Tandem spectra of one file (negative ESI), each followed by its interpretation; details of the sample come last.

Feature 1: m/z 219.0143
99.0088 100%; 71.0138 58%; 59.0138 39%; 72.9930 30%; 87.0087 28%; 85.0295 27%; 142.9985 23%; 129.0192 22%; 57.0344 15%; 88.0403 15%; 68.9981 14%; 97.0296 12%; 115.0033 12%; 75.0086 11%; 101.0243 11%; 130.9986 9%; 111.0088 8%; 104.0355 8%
Likely formula C7H8O8 ([M-H]-, ion C7H7O8-). Collision energy 27.5.
Annotated peaks: 142.9985 C5H3O5- (loss of C2H4O3); 130.9986 C4H3O5- (loss of C3H4O3); 129.0192 C5H5O4- (loss of C2H2O4); 115.0033 C4H3O4-; 111.0088 C5H3O3-; 101.0243 C4H5O3-; 99.0088 C4H3O3-; 97.0296 C5H5O2-; 87.0087 C3H3O3-; 85.0295 C4H5O2-; 75.0086 C2H3O3-; 72.9930 C2HO3-; 71.0138 C3H3O2-; 68.9981 C3HO2-; 59.0138 C2H3O2-; 57.0344 C3H5O-

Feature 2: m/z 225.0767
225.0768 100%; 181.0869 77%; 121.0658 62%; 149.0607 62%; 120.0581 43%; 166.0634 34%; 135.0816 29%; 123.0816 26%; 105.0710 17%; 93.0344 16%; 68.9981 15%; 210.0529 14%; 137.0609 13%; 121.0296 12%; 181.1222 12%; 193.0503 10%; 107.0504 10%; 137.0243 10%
Composition C11H13O5-; not identified further. Collision energy 27.5.
Annotated peaks: 225.0768 C11H13O5- (precursor); 210.0529 C10H10O5-•; 193.0503 C10H9O4- (loss of CH4O); 181.0869 C10H13O3- (loss of CO2); 166.0634 C9H10O3-•; 149.0607 C9H9O2- (loss of C2H4O3); 137.0609 C8H9O2- (loss of C3H4O3); 137.0243 C7H5O3- (loss of C4H8O2); 135.0816 C9H11O- (loss of C2H2O4); 123.0816 C8H11O-; 121.0658 C8H9O-; 121.0296 C7H5O2-; 120.0581 C8H8O-•; 107.0504 C7H7O-; 105.0710 C8H9-; 93.0344 C6H5O-; 68.9981 C3HO2-

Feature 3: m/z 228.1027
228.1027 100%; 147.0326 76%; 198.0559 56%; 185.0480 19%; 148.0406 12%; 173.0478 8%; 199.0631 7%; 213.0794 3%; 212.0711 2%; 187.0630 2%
Best ion formula, uncertain: C14H14NO2-. Collision energy 27.5.
Annotated peaks: 228.1027 C14H14NO2- (precursor); 198.0559 C12H8NO2- (loss of C2H6); 185.0480 C11H7NO2-•; 173.0478 C10H7NO2-•; 148.0406 C8H6NO2- (loss of C6H8); 147.0326 C8H5NO2-•

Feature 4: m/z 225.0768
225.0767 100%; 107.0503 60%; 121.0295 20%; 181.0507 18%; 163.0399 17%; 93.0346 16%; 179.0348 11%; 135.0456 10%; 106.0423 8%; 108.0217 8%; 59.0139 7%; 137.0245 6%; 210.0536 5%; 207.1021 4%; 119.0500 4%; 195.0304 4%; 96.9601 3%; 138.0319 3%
Composition C11H13O5-; not identified further. Collision energy 27.5.
Annotated peaks: 225.0767 C11H13O5- (precursor); 195.0304 C9H7O5- (loss of C2H6); 181.0507 C9H9O4- (loss of C2H4O); 179.0348 C9H7O4- (loss of C2H6O); 163.0399 C9H7O3- (loss of C2H6O2); 137.0245 C7H5O3- (loss of C4H8O2); 135.0456 C8H7O2- (loss of C3H6O3); 121.0295 C7H5O2-; 119.0500 C8H7O-; 108.0217 C6H4O2-•; 107.0503 C7H7O-; 106.0423 C7H6O-•; 93.0346 C6H5O-; 59.0139 C2H3O2-

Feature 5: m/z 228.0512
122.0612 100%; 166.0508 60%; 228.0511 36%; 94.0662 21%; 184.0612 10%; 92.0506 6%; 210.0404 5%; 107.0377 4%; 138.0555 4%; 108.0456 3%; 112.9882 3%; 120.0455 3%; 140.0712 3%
Likely formula C9H11NO6 ([M-H]-, ion C9H10NO6-). Likely class: Carboxylic acids and derivatives. Collision energy 27.5.
Annotated peaks: 228.0511 C9H10NO6- (precursor); 210.0404 C9H8NO5- (loss of H2O); 184.0612 C8H10NO4- (loss of CO2); 166.0508 C8H8NO3- (loss of CH2O3); 122.0612 C7H8NO-; 94.0662 C6H8N-; 92.0506 C6H6N-
Possible structures for C9H11NO6 [M-H]- (probability): 2-aminobicyclo[3.1.0]hexane-2,4,6-tricarboxylic acid, NC1(C(=O)O)CC(C(=O)O)C2C(C(=O)O)C21 (0.16); 5-(L-alanin-3-yl)-2-hydroxy-cis,cis-muconate 6-semialdehyde, NC(CC(C=O)=CC=C(O)C(=O)O)C(=O)O (0.05); 4-(L-alanin-3-yl)-2-hydroxy-cis,cis-muconate 6-semialdehyde, NC(CC(=CC=O)C=C(O)C(=O)O)C(=O)O (0.03); other (0.76)

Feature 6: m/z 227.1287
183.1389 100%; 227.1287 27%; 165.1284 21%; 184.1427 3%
Composition C12H19O4-; not identified further. Likely class: Fatty Acyls. Collision energy 27.5.
Annotated peaks: 227.1287 C12H19O4- (precursor); 183.1389 C11H19O2- (loss of CO2); 165.1284 C11H17O- (loss of CH2O3)

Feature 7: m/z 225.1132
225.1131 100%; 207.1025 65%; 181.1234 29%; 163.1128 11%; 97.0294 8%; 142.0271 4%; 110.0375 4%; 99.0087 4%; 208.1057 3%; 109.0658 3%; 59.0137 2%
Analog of 5-(4-methyl-5-oxo-2H-furan-3-yl)pentanoic acid (CC1=C(CCCCC(=O)O)COC1=O); mass difference +28.0313, +C2H4. Ion C12H17O4-, neutral C12H18O4. The scaffold is a hypothesis. Collision energy 27.5.
Annotated peaks: 225.1131 C12H17O4- (precursor); 207.1025 C12H15O3- (loss of H2O); 181.1234 C11H17O2- (loss of CO2); 163.1128 C11H15O- (loss of CH2O3); 109.0658 C7H9O-; 97.0294 C5H5O2-; 59.0137 C2H3O2-

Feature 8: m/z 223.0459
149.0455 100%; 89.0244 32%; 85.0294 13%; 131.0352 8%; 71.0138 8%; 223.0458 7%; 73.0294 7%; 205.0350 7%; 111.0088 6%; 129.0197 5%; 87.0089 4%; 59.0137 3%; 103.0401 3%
Likely formula C7H12O8 ([M-H]-, ion C7H11O8-). Collision energy 27.5.
Annotated peaks: 223.0458 C7H11O8- (precursor); 205.0350 C7H9O7- (loss of H2O); 149.0455 C5H9O5- (loss of C2H2O3); 131.0352 C5H7O4- (loss of C2H4O4); 129.0197 C5H5O4- (loss of C2H6O4); 111.0088 C5H3O3-; 89.0244 C3H5O3-; 87.0089 C3H3O3-; 85.0294 C4H5O2-; 73.0294 C3H5O2-; 71.0138 C3H3O2-
Possible structures for C7H12O8 [M-H]- (probability): 2,3,5-trihydroxy-4-methoxyhexanedioic acid, COC(C(O)C(=O)O)C(O)C(O)C(=O)O (0.19); 2-formyloxy-3,4,5,6-tetrahydroxyhexanoic acid, O=COC(C(=O)O)C(O)C(O)C(O)CO (0.03); other (0.78)

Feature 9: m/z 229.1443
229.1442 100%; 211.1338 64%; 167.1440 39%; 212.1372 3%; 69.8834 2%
C12H22O4, seen as [M-H]-. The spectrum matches Dodecanedioic acid, O=C(O)CCCCCCCCCCC(=O)O (MSI level 2). Lipid shorthand: FA 12:1;O2. Chain, branch and double-bond positions are not determined. (Lipids and lipid-like molecules > Fatty Acyls). Collision energy 27.5.
Annotated peaks: 229.1442 C12H21O4- (precursor); 211.1338 C12H19O3- (loss of H2O); 167.1440 C11H19O- (loss of CH2O3)

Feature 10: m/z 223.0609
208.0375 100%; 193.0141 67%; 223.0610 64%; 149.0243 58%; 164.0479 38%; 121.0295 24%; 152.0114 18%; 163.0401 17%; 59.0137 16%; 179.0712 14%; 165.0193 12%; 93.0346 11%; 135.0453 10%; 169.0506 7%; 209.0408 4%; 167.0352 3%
C11H12O5, seen as [M-H]-. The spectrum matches Sinapic acid, COc1cc(C=CC(=O)O)cc(OC)c1O (MSI level 2). Belongs to Phenylpropanoids and polyketides / Cinnamic acids and derivatives. Collision energy 27.5.
Annotated peaks: 223.0610 C11H11O5- (precursor); 208.0375 C10H8O5-•; 193.0141 C9H5O5- (loss of C2H6); 179.0712 C10H11O3- (loss of CO2); 169.0506 C8H9O4- (loss of C3H2O); 167.0352 C8H7O4- (loss of C3H4O); 165.0193 C8H5O4- (loss of C3H6O); 164.0479 C9H8O3-•; 163.0401 C9H7O3- coumarate; 152.0114 C7H4O4-•; 149.0243 C8H5O3- (loss of C3H6O2); 135.0453 C8H7O2- (loss of C3H4O3); 121.0295 C7H5O2-; 93.0346 C6H5O-

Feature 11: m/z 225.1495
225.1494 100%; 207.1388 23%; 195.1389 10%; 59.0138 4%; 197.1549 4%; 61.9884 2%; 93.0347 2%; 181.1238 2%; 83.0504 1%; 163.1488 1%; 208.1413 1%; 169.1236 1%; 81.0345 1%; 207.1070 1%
Likely formula C13H22O3 ([M-H]-, ion C13H21O3-). Likely class: Fatty Acyls. Collision energy 27.5.
Annotated peaks: 225.1494 C13H21O3- (precursor); 207.1388 C13H19O2- (loss of H2O); 197.1549 C12H21O2- (loss of CO); 195.1389 C12H19O2- (loss of CH2O); 181.1238 C11H17O2- (loss of C2H4O); 163.1488 C12H19- (loss of CH2O3); 93.0347 C6H5O-; 83.0504 C5H7O-; 59.0138 C2H3O2-

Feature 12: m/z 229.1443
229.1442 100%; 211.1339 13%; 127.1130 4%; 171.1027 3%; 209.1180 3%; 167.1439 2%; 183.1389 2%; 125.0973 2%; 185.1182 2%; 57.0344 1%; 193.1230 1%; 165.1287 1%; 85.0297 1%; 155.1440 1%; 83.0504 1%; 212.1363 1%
Composition C12H21O4-; not identified further. Collision energy 27.5.
Annotated peaks: 229.1442 C12H21O4- (precursor); 211.1339 C12H19O3- (loss of H2O); 193.1230 C12H17O2- (loss of 2 H2O); 185.1182 C10H17O3- (loss of C2H4O); 183.1389 C11H19O2- (loss of CH2O2); 171.1027 C9H15O3- (loss of C3H6O); 167.1439 C11H19O- (loss of CH2O3); 165.1287 C11H17O- (loss of CH2O2 + H2O); 155.1440 C10H19O- (loss of C2H2O3); 127.1130 C8H15O-; 125.0973 C8H13O-; 85.0297 C4H5O2-; 57.0344 C3H5O-

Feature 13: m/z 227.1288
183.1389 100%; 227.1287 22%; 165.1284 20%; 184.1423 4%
Composition C12H19O4-; not identified further. Likely class: Fatty Acyls. Collision energy 27.5.
Annotated peaks: 227.1287 C12H19O4- (precursor); 183.1389 C11H19O2- (loss of CO2); 165.1284 C11H17O- (loss of CH2O3)

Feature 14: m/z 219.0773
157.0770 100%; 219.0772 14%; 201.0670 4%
Likely formula C11H12N2O3 ([M-H]-, ion C11H11N2O3-). Collision energy 27.5.
Annotated peaks: 219.0772 C11H11N2O3- (precursor); 157.0770 C10H9N2- (loss of CH2O3)
Possible structures for C11H12N2O3 [M-H]- (probability): O=C(O)C1CC2(O)c3ccccc3NC2N1 (0.30); Oxindolylalanine, NC(CC1C(=O)Nc2ccccc21)C(=O)O (0.20); O=C(O)C1CC2c3ccccc3NOC2N1 (0.06); other (0.44)

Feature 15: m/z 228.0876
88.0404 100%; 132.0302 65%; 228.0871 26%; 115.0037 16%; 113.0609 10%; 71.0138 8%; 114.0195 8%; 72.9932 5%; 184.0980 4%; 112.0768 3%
Likely formula C10H15NO5 ([M-H]-, ion C10H14NO5-). Likely class: Carboxylic acids and derivatives. Collision energy 27.5.
Annotated peaks: 228.0871 C10H14NO5- (precursor); 184.0980 C9H14NO3- (loss of CO2); 132.0302 C4H6NO4- (loss of C6H8O); 115.0037 C4H3O4-; 114.0195 C4H4NO3-; 113.0609 C6H9O2-; 88.0404 C3H6NO2-; 72.9932 C2HO3-; 71.0138 C3H3O2-
Possible structures for C10H15NO5 [M-H]- (probability): CCC=CCC(=O)NC(CC(=O)O)C(=O)O (in silico) (0.16); CC(C)=CCC(=O)NC(CC(=O)O)C(=O)O (in silico) (0.04); other (0.80)

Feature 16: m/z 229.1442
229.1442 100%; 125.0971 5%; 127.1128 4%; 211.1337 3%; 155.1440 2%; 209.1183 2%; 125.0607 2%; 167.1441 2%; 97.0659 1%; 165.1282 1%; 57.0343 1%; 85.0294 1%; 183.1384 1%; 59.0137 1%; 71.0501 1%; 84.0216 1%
Composition C12H21O4-; not identified further. Collision energy 27.5.
Annotated peaks: 229.1442 C12H21O4- (precursor); 211.1337 C12H19O3- (loss of H2O); 183.1384 C11H19O2- (loss of CH2O2); 167.1441 C11H19O- (loss of CH2O3); 165.1282 C11H17O- (loss of CH2O2 + H2O); 155.1440 C10H19O- (loss of C2H2O3); 127.1128 C8H15O-; 125.0971 C8H13O-; 125.0607 C7H9O2-; 97.0659 C6H9O-; 85.0294 C4H5O2-; 71.0501 C4H7O-; 59.0137 C2H3O2-; 57.0343 C3H5O-

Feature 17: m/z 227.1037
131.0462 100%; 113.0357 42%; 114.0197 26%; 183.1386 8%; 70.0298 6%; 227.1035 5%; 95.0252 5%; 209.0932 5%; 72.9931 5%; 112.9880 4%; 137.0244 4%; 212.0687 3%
Likely formula C10H16N2O4 ([M-H]-, ion C10H15N2O4-). Likely class: Carboxylic acids and derivatives. Collision energy 27.5.
Annotated peaks: 227.1035 C10H15N2O4- (precursor); 209.0932 C10H13N2O3- (loss of H2O); 131.0462 C4H7N2O3- (loss of C6H8O); 114.0197 C4H4NO3-; 113.0357 C4H5N2O2-; 95.0252 C4H3N2O-; 72.9931 C2HO3-; 70.0298 C3H4NO-
Possible structures for C10H16N2O4 [M-H]- (probability): CCCC=CC(=O)NC(CC(N)=O)C(=O)O (in silico) (0.17); other (0.83)

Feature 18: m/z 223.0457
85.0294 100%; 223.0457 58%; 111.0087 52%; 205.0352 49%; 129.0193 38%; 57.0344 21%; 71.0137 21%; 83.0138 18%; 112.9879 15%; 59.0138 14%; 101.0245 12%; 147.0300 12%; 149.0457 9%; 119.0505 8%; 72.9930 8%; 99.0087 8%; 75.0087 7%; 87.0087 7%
Likely formula C7H12O8 ([M-H]-, ion C7H11O8-). Likely class: Organooxygen compounds. Collision energy 27.5.
Annotated peaks: 223.0457 C7H11O8- (precursor); 205.0352 C7H9O7- (loss of H2O); 149.0457 C5H9O5- (loss of C2H2O3); 147.0300 C5H7O5- (loss of C2H4O3); 129.0193 C5H5O4- (loss of C2H6O4); 112.9879 C4HO4-; 111.0087 C5H3O3-; 101.0245 C4H5O3-; 99.0087 C4H3O3-; 87.0087 C3H3O3-; 85.0294 C4H5O2-; 83.0138 C4H3O2-; 75.0087 C2H3O3-; 72.9930 C2HO3-; 71.0137 C3H3O2-; 59.0138 C2H3O2-; 57.0344 C3H5O-
Possible structures for C7H12O8 [M-H]- (probability): 2,3,5-trihydroxy-4-methoxyhexanedioic acid, COC(C(O)C(=O)O)C(O)C(O)C(=O)O (0.40); 2,3,5,6-tetrahydroxyheptanedioic acid, O=C(O)C(O)C(O)CC(O)C(O)C(=O)O (0.05); 2,3,4,5-tetrahydroxy-3-methylhexanedioic acid, CC(O)(C(O)C(=O)O)C(O)C(O)C(=O)O (0.04); 2,3,4,5-tetrahydroxy-2-methylhexanedioic acid, CC(O)(C(=O)O)C(O)C(O)C(O)C(=O)O (0.03); other (0.48)

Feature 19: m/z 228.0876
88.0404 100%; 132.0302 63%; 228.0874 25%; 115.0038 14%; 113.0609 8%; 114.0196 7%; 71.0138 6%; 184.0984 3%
Likely formula C10H15NO5 ([M-H]-, ion C10H14NO5-). Likely class: Carboxylic acids and derivatives. Collision energy 27.5.
Annotated peaks: 228.0874 C10H14NO5- (precursor); 132.0302 C4H6NO4- (loss of C6H8O); 115.0038 C4H3O4-; 114.0196 C4H4NO3-; 113.0609 C6H9O2-; 88.0404 C3H6NO2-; 71.0138 C3H3O2-
Possible structures for C10H15NO5 [M-H]- (probability): CCC=CCC(=O)NC(CC(=O)O)C(=O)O (in silico) (0.16); CC(C)=CCC(=O)NC(CC(=O)O)C(=O)O (in silico) (0.04); other (0.80)

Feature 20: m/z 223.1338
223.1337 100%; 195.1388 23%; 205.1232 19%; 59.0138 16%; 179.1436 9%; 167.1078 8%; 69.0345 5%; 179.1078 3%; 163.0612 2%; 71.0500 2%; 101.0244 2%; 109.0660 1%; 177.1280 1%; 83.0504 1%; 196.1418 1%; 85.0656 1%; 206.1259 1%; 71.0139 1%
Composition C13H19O3-; not identified further. Likely class: Fatty Acyls. Collision energy 27.5.
Annotated peaks: 223.1337 C13H19O3- (precursor); 205.1232 C13H17O2- (loss of H2O); 195.1388 C12H19O2- (loss of CO); 179.1436 C12H19O- (loss of CO2); 179.1078 C11H15O2- (loss of C2H4O); 177.1280 C12H17O- (loss of CH2O2); 167.1078 C10H15O2- (loss of C3H4O); 109.0660 C7H9O-; 101.0244 C4H5O3-; 85.0656 C5H9O-; 83.0504 C5H7O-; 71.0500 C4H7O-; 69.0345 C4H5O-; 59.0138 C2H3O2-

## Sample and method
Organism listed for the study: Erythrina variegata
MS platform: Q Exactive
Title: Reference metabolome of Erythrina variegata, several tissues, redundant spectra removed
